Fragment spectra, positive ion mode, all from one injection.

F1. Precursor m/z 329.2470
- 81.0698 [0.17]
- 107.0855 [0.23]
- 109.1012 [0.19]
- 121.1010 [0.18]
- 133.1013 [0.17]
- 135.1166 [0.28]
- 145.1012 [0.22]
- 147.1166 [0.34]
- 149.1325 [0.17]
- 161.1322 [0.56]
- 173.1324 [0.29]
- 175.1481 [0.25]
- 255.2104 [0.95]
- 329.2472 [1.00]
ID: Composition C22H33O2+; not identified further. Class: Steroids and steroid derivatives. It comes off at 4.6 min.
Fragment ions: 81.0698 C6H9+; 107.0855 C8H11+; 109.1012 C8H13+; 121.1010 C9H13+; 133.1013 C10H13+; 135.1166 C10H15+; 145.1012 C11H13+; 147.1166 C11H15+; 149.1325 C11H17+; 161.1322 C12H17+; 173.1324 C13H17+; 175.1481 C13H19+; 255.2104 C19H27+; 329.2472 C22H33O2+ (precursor)

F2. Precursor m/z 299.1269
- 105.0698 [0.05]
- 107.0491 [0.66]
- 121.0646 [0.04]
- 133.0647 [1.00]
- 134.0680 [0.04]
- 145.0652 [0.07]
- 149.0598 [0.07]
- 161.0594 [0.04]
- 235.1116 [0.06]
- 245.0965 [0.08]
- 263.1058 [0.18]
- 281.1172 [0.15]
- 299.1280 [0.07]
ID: [M+H]+ of Enterolactone (C18H18O4); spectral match. O=C1OCC(Cc2cccc(O)c2)C1Cc1cccc(O)c1 A positional isomer or stereoisomer could give the same spectrum. Compound class: Lignans, neolignans and related compounds / Furanoid lignans. It comes off at 4.2 min.
Fragment ions: 105.0698 C8H9+; 107.0491 C7H7O+; 121.0646 C8H9O+; 133.0647 C9H9O+; 145.0652 C10H9O+; 149.0598 C9H9O2+; 161.0594 C10H9O2+; 235.1116 C17H15O+; 245.0965 C18H13O+; 263.1058 C18H15O2+; 281.1172 C18H17O3+; 299.1280 C18H19O4+ (precursor)

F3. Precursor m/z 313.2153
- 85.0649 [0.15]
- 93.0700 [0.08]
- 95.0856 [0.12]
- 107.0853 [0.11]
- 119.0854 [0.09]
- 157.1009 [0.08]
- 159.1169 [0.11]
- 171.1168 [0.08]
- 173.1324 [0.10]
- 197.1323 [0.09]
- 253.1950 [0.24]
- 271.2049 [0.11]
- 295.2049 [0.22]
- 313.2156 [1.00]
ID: Composition C21H29O2+; not identified further. It comes off at 4.0 min.
Fragment ions: 85.0649 C5H9O+; 93.0700 C7H9+; 95.0856 C7H11+; 107.0853 C8H11+; 119.0854 C9H11+; 157.1009 C12H13+; 159.1169 C12H15+; 171.1168 C13H15+; 173.1324 C13H17+; 197.1323 C15H17+; 253.1950 C19H25+; 271.2049 C19H27O+; 295.2049 C21H27O+; 313.2156 C21H29O2+ (precursor)

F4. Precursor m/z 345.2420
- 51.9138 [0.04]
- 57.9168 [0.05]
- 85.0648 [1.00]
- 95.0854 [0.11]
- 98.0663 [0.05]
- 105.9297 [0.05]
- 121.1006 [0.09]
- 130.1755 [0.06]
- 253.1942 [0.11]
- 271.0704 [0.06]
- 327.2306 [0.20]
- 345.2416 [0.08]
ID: Composition C22H33O3+; not identified further. It comes off at 3.9 min.
Fragment ions: 85.0648 C5H9O+; 95.0854 C7H11+; 121.1006 C9H13+; 253.1942 C19H25+; 327.2306 C22H31O2+; 345.2416 C22H33O3+ (precursor)

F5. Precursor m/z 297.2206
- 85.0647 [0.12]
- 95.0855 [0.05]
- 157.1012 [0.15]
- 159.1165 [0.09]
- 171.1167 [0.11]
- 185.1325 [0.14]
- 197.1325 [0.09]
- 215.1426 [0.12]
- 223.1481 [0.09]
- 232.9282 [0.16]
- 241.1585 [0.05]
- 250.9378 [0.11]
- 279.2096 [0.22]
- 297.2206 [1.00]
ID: Composition C21H29O+; not identified further. Class: Steroids and steroid derivatives. It comes off at 4.0 min.
Structure candidates, most likely first: 26% 7-Dehydropregnenolone, CC(=O)C1CCC2C3=CC=C4CC(O)CCC4(C)C3CCC12C as [M+H-H2O]+; 18% CC(=O)C1CCC2C3=CC=C4C=CCCC4(C)C3CCC12C as [M+H]+; 56% none of these
Fragment ions: 85.0647 C5H9O+; 95.0855 C7H11+; 157.1012 C12H13+; 159.1165 C12H15+; 171.1167 C13H15+; 185.1325 C14H17+; 197.1325 C15H17+; 215.1426 C15H19O+; 223.1481 C17H19+; 241.1585 C17H21O+; 279.2096 C21H27+; 297.2206 C21H29O+ (precursor)

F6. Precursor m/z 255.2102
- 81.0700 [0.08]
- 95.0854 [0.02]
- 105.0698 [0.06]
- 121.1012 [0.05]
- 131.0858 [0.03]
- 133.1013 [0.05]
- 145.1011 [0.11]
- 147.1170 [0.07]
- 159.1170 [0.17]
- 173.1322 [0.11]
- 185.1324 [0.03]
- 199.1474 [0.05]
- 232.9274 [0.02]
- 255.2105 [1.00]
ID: Composition C19H27+; not identified further. Class: Steroids and steroid derivatives. It comes off at 4.6 min.
Structure candidates for C19H30O2 [M+H-2H2O]+, most likely first: 10% CC12C=CCC1C1C(O)CC3CC(O)CCC3(C)C1CC2; 90% none of these
Fragment ions: 81.0700 C6H9+; 95.0854 C7H11+; 105.0698 C8H9+; 121.1012 C9H13+; 131.0858 C10H11+; 133.1013 C10H13+; 145.1011 C11H13+; 147.1170 C11H15+; 159.1170 C12H15+; 173.1322 C13H17+; 185.1324 C14H17+; 199.1474 C15H19+; 255.2105 C19H27+ (precursor)

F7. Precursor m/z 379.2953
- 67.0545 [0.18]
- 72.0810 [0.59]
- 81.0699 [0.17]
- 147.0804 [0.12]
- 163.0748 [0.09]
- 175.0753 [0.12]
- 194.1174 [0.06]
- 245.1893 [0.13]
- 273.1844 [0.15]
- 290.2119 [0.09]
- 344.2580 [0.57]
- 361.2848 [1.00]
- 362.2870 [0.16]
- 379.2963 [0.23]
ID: C22H39N2O3+; most likely C22H38N2O3 as [M+H]+. No structure assigned. It comes off at 4.6 min.
Fragment ions: 67.0545 C5H7+; 72.0810 C4H10N+; 81.0699 C6H9+; 147.0804 C10H11O+; 163.0748 C10H11O2+; 175.0753 C11H11O2+; 194.1174 C11H16NO2+; 245.1893 C17H25O+; 290.2119 C18H28NO2+; 344.2580 C22H34NO2+; 361.2848 C22H37N2O2+; 379.2963 C22H39N2O3+ (precursor)

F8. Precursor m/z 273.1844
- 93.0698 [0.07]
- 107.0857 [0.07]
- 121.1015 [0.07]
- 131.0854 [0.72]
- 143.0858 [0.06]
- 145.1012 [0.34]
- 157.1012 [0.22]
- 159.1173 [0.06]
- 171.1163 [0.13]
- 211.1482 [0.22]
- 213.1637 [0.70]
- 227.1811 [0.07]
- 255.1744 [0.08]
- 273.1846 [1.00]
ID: Composition C18H25O2+; not identified further. It comes off at 3.7 min.
Structure candidates for C18H24O2 [M+H]+, most likely first: 9% CC1(CC(=O)O)CCCC2(C)c3ccccc3CCC12 (in silico); 4% COC(=O)C1(C)CCCC2(C)c3ccccc3CCC12; 3% Cc1ccc2c(c1)C1(C)CCCC(C)(C(=O)O)C1CC2; 84% none of these
Fragment ions: 93.0698 C7H9+; 107.0857 C8H11+; 121.1015 C9H13+; 131.0854 C10H11+; 143.0858 C11H11+; 145.1012 C11H13+; 157.1012 C12H13+; 159.1173 C12H15+; 171.1163 C13H15+; 211.1482 C16H19+; 213.1637 C16H21+; 255.1744 C18H23O+; 273.1846 C18H25O2+ (precursor)

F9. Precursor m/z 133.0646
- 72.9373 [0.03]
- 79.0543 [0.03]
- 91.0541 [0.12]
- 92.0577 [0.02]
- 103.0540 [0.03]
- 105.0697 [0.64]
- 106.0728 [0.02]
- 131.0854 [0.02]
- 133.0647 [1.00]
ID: Composition C9H9O+; not identified further. It comes off at 4.2 min.
Fragment ions: 79.0543 C6H7+; 91.0541 C7H7+; 103.0540 C8H7+; 105.0697 C8H9+; 133.0647 C9H9O+ (precursor)

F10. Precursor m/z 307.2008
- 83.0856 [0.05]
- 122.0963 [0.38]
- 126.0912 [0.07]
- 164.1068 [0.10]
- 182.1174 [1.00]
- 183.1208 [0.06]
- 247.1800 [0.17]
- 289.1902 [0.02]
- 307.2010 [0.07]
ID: Best ion formula, uncertain: C17H27N2O3+. It comes off at 4.1 min.
Fragment ions: 83.0856 C6H11+; 122.0963 C8H12N+; 126.0912 C7H12NO+; 164.1068 C10H14NO+; 182.1174 C10H16NO2+; 247.1800 C15H23N2O+; 307.2010 C17H27N2O3+ (precursor)

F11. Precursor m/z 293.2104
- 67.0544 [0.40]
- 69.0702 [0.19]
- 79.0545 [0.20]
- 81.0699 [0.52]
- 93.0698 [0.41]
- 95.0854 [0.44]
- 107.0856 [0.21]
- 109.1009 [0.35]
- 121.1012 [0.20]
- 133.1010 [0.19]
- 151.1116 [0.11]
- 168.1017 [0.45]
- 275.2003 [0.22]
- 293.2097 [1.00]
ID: Composition C18H29O3+; not identified further. Class: Fatty Acyls. It comes off at 4.3 min.
Fragment ions: 67.0544 C5H7+; 69.0702 C5H9+; 79.0545 C6H7+; 81.0699 C6H9+; 93.0698 C7H9+; 95.0854 C7H11+; 107.0856 C8H11+; 109.1009 C8H13+; 121.1012 C9H13+; 133.1010 C10H13+; 151.1116 C10H15O+; 275.2003 C18H27O2+; 293.2097 C18H29O3+ (precursor)

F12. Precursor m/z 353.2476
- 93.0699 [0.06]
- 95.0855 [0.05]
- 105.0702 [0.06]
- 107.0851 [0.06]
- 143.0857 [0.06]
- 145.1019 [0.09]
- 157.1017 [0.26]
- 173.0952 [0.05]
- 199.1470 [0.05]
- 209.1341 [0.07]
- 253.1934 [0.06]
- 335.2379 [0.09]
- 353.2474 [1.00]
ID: Composition C24H33O2+; not identified further. Class: Steroids and steroid derivatives. It comes off at 3.6 min.
Fragment ions: 93.0699 C7H9+; 95.0855 C7H11+; 105.0702 C8H9+; 107.0851 C8H11+; 143.0857 C11H11+; 145.1019 C11H13+; 157.1017 C12H13+; 173.0952 C12H13O+; 335.2379 C24H31O+; 353.2474 C24H33O2+ (precursor)

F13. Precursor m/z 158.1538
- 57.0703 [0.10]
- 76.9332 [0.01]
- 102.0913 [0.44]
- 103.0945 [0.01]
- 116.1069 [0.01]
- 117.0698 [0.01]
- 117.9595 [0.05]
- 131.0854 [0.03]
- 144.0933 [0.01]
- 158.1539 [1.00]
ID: C9H20NO+; most likely C9H19NO as [M+H]+. No structure assigned. It comes off at 4.6 min.
Fragment ions: 57.0703 C4H9+; 102.0913 C5H12NO+; 158.1539 C9H20NO+ (precursor)

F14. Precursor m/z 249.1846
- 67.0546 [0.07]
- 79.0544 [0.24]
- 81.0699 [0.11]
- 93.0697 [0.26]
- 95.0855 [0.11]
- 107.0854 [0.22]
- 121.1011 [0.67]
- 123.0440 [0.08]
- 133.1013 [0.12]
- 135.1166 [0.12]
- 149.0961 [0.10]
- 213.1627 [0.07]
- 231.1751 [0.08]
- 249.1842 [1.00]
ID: Composition C16H25O2+; not identified further. It comes off at 4.4 min.
Fragment ions: 67.0546 C5H7+; 79.0544 C6H7+; 81.0699 C6H9+; 93.0697 C7H9+; 95.0855 C7H11+; 107.0854 C8H11+; 121.1011 C9H13+; 123.0440 C7H7O2+; 133.1013 C10H13+; 135.1166 C10H15+; 149.0961 C10H13O+; 213.1627 C16H21+; 231.1751 C16H23O+; 249.1842 C16H25O2+ (precursor)

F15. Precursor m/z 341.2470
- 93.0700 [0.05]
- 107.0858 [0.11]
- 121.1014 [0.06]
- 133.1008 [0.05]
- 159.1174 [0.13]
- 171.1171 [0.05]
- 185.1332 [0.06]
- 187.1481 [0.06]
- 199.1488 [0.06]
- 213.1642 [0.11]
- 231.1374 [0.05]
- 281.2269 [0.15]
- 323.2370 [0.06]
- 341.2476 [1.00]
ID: Composition C23H33O2+; not identified further. Class: Steroids and steroid derivatives. It comes off at 4.6 min.
Fragment ions: 93.0700 C7H9+; 107.0858 C8H11+; 121.1014 C9H13+; 133.1008 C10H13+; 159.1174 C12H15+; 171.1171 C13H15+; 185.1332 C14H17+; 187.1481 C14H19+; 199.1488 C15H19+; 213.1642 C16H21+; 231.1374 C15H19O2+; 281.2269 C21H29+; 323.2370 C23H31O+; 341.2476 C23H33O2+ (precursor)

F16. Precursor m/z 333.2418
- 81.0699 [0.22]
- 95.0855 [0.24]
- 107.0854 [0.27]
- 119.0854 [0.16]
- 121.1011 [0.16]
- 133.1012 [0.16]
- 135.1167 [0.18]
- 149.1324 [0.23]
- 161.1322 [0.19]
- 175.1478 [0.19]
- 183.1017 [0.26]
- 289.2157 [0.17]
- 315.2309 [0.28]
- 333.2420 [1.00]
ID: Composition C21H33O3+; not identified further. It comes off at 4.2 min.
Fragment ions: 81.0699 C6H9+; 95.0855 C7H11+; 107.0854 C8H11+; 119.0854 C9H11+; 121.1011 C9H13+; 133.1012 C10H13+; 135.1167 C10H15+; 149.1324 C11H17+; 161.1322 C12H17+; 175.1478 C13H19+; 183.1017 C10H15O3+; 289.2157 C19H29O2+; 315.2309 C21H31O2+; 333.2420 C21H33O3+ (precursor)

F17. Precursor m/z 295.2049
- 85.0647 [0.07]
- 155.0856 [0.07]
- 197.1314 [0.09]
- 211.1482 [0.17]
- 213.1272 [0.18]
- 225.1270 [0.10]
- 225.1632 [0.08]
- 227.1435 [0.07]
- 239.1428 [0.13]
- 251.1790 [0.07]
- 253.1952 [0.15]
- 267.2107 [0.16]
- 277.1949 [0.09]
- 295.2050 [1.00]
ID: Composition C21H27O+; not identified further. It comes off at 4.1 min.
Fragment ions: 85.0647 C5H9O+; 155.0856 C12H11+; 197.1314 C15H17+; 211.1482 C16H19+; 213.1272 C15H17O+; 225.1270 C16H17O+; 225.1632 C17H21+; 227.1435 C16H19O+; 239.1428 C17H19O+; 251.1790 C19H23+; 253.1952 C19H25+; 267.2107 C20H27+; 277.1949 C21H25+; 295.2050 C21H27O+ (precursor)

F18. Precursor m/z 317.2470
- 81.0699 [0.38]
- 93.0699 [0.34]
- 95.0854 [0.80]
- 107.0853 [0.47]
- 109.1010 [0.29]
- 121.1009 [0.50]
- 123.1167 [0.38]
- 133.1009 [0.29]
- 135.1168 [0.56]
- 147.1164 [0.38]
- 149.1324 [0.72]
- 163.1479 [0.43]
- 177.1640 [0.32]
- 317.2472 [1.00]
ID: Composition C21H33O2+; not identified further. It comes off at 4.5 min.
Fragment ions: 81.0699 C6H9+; 93.0699 C7H9+; 95.0854 C7H11+; 107.0853 C8H11+; 109.1010 C8H13+; 121.1009 C9H13+; 123.1167 C9H15+; 133.1009 C10H13+; 135.1168 C10H15+; 147.1164 C11H15+; 149.1324 C11H17+; 163.1479 C12H19+; 177.1640 C13H21+; 317.2472 C21H33O2+ (precursor)

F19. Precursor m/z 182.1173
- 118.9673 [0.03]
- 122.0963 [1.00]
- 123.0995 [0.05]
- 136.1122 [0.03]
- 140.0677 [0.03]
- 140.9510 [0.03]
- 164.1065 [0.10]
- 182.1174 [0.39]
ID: Composition C10H16NO2+; not identified further. It comes off at 4.1 min.
Fragment ions: 122.0963 C8H12N+; 164.1065 C10H14NO+; 182.1174 C10H16NO2+ (precursor)

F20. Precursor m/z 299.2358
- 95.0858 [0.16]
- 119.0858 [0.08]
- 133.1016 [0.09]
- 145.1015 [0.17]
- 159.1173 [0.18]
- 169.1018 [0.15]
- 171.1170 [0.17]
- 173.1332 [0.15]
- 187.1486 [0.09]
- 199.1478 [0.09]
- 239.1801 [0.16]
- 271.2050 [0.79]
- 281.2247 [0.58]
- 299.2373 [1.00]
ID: Composition C21H31O+; not identified further. Class: Steroids and steroid derivatives. It comes off at 4.6 min.
Structure candidates, most likely first: 36% 5beta-pregnan-3,20-dione, CC(=O)C1CCC2C3CCC4CC(=O)CCC4(C)C3CCC12C as [M+H-H2O]+; 4% CC1=CCC2=C3CCC4CC(=O)CCC4(C)C3CCC2(C)C1 as [M+H]+; 4% C=C=C1CCC2C3CC=C4CC(O)CCC4(C)C3CCC12C as [M+H]+; 56% none of these
Fragment ions: 95.0858 C7H11+; 119.0858 C9H11+; 133.1016 C10H13+; 145.1015 C11H13+; 159.1173 C12H15+; 169.1018 C13H13+; 171.1170 C13H15+; 173.1332 C13H17+; 187.1486 C14H19+; 199.1478 C15H19+; 239.1801 C18H23+; 271.2050 C19H27O+; 299.2373 C21H31O+ (precursor)

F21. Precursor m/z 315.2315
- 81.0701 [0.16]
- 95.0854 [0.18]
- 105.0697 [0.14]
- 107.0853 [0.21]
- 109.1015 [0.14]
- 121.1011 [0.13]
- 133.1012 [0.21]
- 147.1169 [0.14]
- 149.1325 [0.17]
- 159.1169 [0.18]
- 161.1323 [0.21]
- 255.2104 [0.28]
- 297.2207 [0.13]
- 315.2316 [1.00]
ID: Composition C21H31O2+; not identified further. It comes off at 4.2 min.
Fragment ions: 81.0701 C6H9+; 95.0854 C7H11+; 105.0697 C8H9+; 107.0853 C8H11+; 109.1015 C8H13+; 121.1011 C9H13+; 133.1012 C10H13+; 147.1169 C11H15+; 149.1325 C11H17+; 159.1169 C12H15+; 161.1323 C12H17+; 255.2104 C19H27+; 297.2207 C21H29O+; 315.2316 C21H31O2+ (precursor)

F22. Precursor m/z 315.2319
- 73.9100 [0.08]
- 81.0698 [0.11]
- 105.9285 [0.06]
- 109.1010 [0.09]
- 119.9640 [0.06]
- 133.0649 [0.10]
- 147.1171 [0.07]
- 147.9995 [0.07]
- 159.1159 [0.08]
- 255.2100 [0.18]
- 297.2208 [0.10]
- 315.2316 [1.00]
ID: Composition C21H31O2+; not identified further. It comes off at 3.7 min.
Structure candidates, most likely first: 29% 17alpha-hydroxypregnenolone, CC(=O)C1(O)CCC2C3CC=C4CC(O)CCC4(C)C3CCC21C as [M+H-H2O]+; 6% Androstenediol 17-acetate, CC(=O)OC1CCC2C3CC=C4CC(O)CCC4(C)C3CCC12C as [M+H-H2O]+; 3% CC(=O)OC1CC2C3=CC=C4CCCCC4(C)C3CCC2(C)C1 as [M+H]+; 62% none of these
Fragment ions: 81.0698 C6H9+; 109.1010 C8H13+; 133.0649 C9H9O+; 147.1171 C11H15+; 159.1159 C12H15+; 255.2100 C19H27+; 297.2208 C21H29O+; 315.2316 C21H31O2+ (precursor)

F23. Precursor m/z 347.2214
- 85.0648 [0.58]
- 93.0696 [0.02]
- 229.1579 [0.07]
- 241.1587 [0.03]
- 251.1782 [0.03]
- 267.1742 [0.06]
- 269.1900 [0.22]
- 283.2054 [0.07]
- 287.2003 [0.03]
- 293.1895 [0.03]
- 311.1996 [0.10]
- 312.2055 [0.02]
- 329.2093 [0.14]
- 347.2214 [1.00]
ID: C21H31O4+; most likely C21H30O4 as [M+H]+. No structure assigned. Class: Steroids and steroid derivatives. It comes off at 4.4 min.
Structure candidates for C21H30O4 [M+H]+, most likely first: 11% CC(=O)C1CCC2C3=CC(=O)C4CC(O)CCC4(C)C3C(O)CC12C; 6% CC(=O)C1CCC2C3=CC(=O)C4CC(O)C(O)CC4(C)C3CCC12C; 5% CC(=O)C1CCC2C3C(=O)C=C4CC(O)CCC4(C)C3C(O)CC12C; 4% CC(=O)C1CCC2C3CC(O)C4=CC(=O)CC(O)C4(C)C3CCC12C; 74% none of these
Fragment ions: 85.0648 C5H9O+; 93.0696 C7H9+; 229.1579 C16H21O+; 241.1587 C17H21O+; 251.1782 C19H23+; 267.1742 C19H23O+; 269.1900 C19H25O+; 283.2054 C20H27O+; 287.2003 C19H27O2+; 293.1895 C21H25O+; 311.1996 C21H27O2+; 347.2214 C21H31O4+ (precursor)

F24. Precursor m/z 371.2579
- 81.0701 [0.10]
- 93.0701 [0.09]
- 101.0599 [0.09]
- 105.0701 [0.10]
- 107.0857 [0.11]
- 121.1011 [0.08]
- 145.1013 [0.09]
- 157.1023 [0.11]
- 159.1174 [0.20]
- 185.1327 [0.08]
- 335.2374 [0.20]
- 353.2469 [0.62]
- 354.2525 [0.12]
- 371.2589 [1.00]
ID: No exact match. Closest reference: ChenoDeoxyCholic acid, CC(CCC(=O)O)C1CCC2C3C(O)CC4CC(O)CCC4(C)C3CCC12C ([M+H-H2O]+ 375.2894), shifted by -4.0313 (-H4). That gives C24H35O3+. The scaffold is a hypothesis. It comes off at 4.2 min.
Fragment ions: 81.0701 C6H9+; 93.0701 C7H9+; 105.0701 C8H9+; 107.0857 C8H11+; 121.1011 C9H13+; 145.1013 C11H13+; 159.1174 C12H15+; 185.1327 C14H17+; 335.2374 C24H31O+; 353.2469 C24H33O2+; 371.2589 C24H35O3+ (precursor)

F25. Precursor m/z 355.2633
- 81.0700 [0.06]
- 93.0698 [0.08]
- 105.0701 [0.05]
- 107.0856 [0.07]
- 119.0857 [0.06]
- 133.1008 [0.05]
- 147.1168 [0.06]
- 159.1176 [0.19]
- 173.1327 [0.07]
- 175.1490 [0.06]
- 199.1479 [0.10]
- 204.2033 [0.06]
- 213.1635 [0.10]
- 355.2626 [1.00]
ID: Composition C24H35O2+; not identified further. Class: Steroids and steroid derivatives. It comes off at 3.8 min.
Structure candidates for C24H38O4 [M+H-2H2O]+, most likely first: 7% Apocholic acid, CC(CCC(=O)O)C1CCC2=C3CCC4CC(O)CCC4(C)C3CC(O)C21C; 4% 3a,7k-chenodeoxy-cholic-acid, CC(CCC(=O)O)C1CCC2C3C(=O)CC4CC(O)CCC4(C)C3CCC12C; 89% none of these
Fragment ions: 81.0700 C6H9+; 93.0698 C7H9+; 105.0701 C8H9+; 107.0856 C8H11+; 119.0857 C9H11+; 133.1008 C10H13+; 147.1168 C11H15+; 159.1176 C12H15+; 173.1327 C13H17+; 175.1490 C13H19+; 199.1479 C15H19+; 213.1635 C16H21+; 355.2626 C24H35O2+ (precursor)

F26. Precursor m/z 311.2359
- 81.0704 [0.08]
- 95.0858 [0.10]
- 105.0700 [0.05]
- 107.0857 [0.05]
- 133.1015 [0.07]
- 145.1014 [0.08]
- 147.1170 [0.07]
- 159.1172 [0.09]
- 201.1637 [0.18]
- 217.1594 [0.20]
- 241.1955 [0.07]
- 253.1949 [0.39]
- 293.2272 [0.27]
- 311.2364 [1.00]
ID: Composition C22H31O+; not identified further. It comes off at 4.5 min.
Fragment ions: 81.0704 C6H9+; 95.0858 C7H11+; 105.0700 C8H9+; 107.0857 C8H11+; 133.1015 C10H13+; 145.1014 C11H13+; 147.1170 C11H15+; 159.1172 C12H15+; 201.1637 C15H21+; 217.1594 C15H21O+; 241.1955 C18H25+; 253.1949 C19H25+; 293.2272 C22H29+; 311.2364 C22H31O+ (precursor)

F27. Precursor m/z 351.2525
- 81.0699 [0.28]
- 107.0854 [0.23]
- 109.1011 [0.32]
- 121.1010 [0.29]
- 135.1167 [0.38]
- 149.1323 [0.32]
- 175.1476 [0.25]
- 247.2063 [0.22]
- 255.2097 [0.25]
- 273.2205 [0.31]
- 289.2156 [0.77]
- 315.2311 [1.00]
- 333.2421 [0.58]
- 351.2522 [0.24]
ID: Composition C21H35O4+; not identified further. It comes off at 4.3 min.
Fragment ions: 81.0699 C6H9+; 107.0854 C8H11+; 109.1011 C8H13+; 121.1010 C9H13+; 135.1167 C10H15+; 149.1323 C11H17+; 175.1476 C13H19+; 247.2063 C17H27O+; 255.2097 C19H27+; 273.2205 C19H29O+; 289.2156 C19H29O2+; 315.2311 C21H31O2+; 333.2421 C21H33O3+; 351.2522 C21H35O4+ (precursor)

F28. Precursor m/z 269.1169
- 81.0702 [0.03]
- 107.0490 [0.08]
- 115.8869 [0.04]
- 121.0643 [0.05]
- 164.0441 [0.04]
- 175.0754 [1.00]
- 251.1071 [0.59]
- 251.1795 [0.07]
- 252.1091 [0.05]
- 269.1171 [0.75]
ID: Composition C17H17O3+; not identified further. It comes off at 4.1 min.
Fragment ions: 107.0490 C7H7O+; 121.0643 C8H9O+; 175.0754 C11H11O2+; 251.1071 C17H15O2+; 269.1171 C17H17O3+ (precursor)

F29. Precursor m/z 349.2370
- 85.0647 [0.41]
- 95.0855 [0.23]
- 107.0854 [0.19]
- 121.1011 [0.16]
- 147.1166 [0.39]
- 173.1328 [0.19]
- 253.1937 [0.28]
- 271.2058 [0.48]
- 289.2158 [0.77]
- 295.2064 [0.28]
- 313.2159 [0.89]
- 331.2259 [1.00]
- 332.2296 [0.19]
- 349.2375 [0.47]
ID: C21H33O4+; most likely C21H32O4 as [M+H]+. No structure assigned. Class: Steroids and steroid derivatives. It comes off at 4.1 min.
Structure candidates for C21H32O4 [M+H]+, most likely first: 35% CC(=O)C1(O)CCC2C3CCC4CC(O)CCC4(C)C3C(=O)CC21C; 9% CC(=O)C1CCC2C3CCC4CC(O)C(O)CC4(C)C3C(=O)CC12C; 8% Alfadolone, CC12CC(=O)C3C(CCC4CC(O)CCC43C)C1CCC2C(=O)CO; 4% CC(=O)C1CCC2C3CCC4CC(=O)C(O)(O)CC4(C)C3CCC12C; 3% CC(=O)C1CCC2C3CCC4CC5(O)CCC4(C)C3(O5)C(O)CC12C; 41% none of these
Fragment ions: 85.0647 C5H9O+; 95.0855 C7H11+; 107.0854 C8H11+; 121.1011 C9H13+; 147.1166 C11H15+; 173.1328 C13H17+; 253.1937 C19H25+; 271.2058 C19H27O+; 289.2158 C19H29O2+; 295.2064 C21H27O+; 313.2159 C21H29O2+; 331.2259 C21H31O3+; 349.2375 C21H33O4+ (precursor)

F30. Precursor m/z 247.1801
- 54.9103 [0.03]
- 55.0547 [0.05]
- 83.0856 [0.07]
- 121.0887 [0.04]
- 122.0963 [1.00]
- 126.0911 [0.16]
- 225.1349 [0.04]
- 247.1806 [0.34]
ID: Composition C15H23N2O+; not identified further. It comes off at 4.1 min.
Fragment ions: 55.0547 C4H7+; 83.0856 C6H11+; 122.0963 C8H12N+; 126.0911 C7H12NO+; 247.1806 C15H23N2O+ (precursor)

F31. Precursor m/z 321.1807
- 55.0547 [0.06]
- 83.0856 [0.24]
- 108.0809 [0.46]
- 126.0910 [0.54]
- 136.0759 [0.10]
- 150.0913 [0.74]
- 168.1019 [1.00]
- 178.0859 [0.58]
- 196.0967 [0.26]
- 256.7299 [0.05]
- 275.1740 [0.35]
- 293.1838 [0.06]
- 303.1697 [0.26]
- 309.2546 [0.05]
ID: C17H25N2O4+; most likely C17H24N2O4 as [M+H]+. No structure assigned. It comes off at 3.7 min.
Fragment ions: 55.0547 C4H7+; 83.0856 C6H11+; 108.0809 C7H10N+; 126.0910 C7H12NO+; 136.0759 C8H10NO+; 150.0913 C9H12NO+; 168.1019 C9H14NO2+; 178.0859 C10H12NO2+; 196.0967 C10H14NO3+; 275.1740 C16H23N2O2+; 303.1697 C17H23N2O3+

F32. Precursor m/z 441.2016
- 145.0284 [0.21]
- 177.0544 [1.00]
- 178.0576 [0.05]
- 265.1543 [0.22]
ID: Diferuloyl putrescine, C24H28N2O6, [M+H]+, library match (level 2). SMILES COc1cc(C=CC(=O)NCCCCNC(=O)C=Cc2ccc(O)c(OC)c2)ccc1O. Compound class: Benzenoids > Phenols. It comes off at 3.7 min.
Fragment ions: 145.0284 C9H5O2+; 177.0544 C10H9O3+ feruloyl acylium; 265.1543 C14H21N2O3+

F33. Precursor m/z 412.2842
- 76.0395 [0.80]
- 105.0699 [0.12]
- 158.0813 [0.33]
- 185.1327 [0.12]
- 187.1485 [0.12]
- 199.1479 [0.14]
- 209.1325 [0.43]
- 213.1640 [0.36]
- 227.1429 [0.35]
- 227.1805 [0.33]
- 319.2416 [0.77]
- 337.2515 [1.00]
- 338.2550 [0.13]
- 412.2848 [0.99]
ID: Composition C26H38NO3+; not identified further. Class: Steroids and steroid derivatives. It comes off at 4.5 min.
Fragment ions: 76.0395 C2H6NO2+; 105.0699 C8H9+; 158.0813 C7H12NO3+; 185.1327 C14H17+; 187.1485 C14H19+; 199.1479 C15H19+; 209.1325 C16H17+; 213.1640 C16H21+; 227.1429 C16H19O+; 227.1805 C17H23+; 319.2416 C24H31+; 337.2515 C24H33O+; 412.2848 C26H38NO3+ (precursor)

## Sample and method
Organism: Rattus
Instrument: Q Exactive
Study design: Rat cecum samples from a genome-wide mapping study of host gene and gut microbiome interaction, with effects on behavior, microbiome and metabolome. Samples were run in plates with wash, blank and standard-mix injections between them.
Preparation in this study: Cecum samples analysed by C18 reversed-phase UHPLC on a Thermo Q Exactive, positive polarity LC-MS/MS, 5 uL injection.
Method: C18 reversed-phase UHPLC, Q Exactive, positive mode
Material: cecum
Dataset: SEED - Rat Cecum
Repository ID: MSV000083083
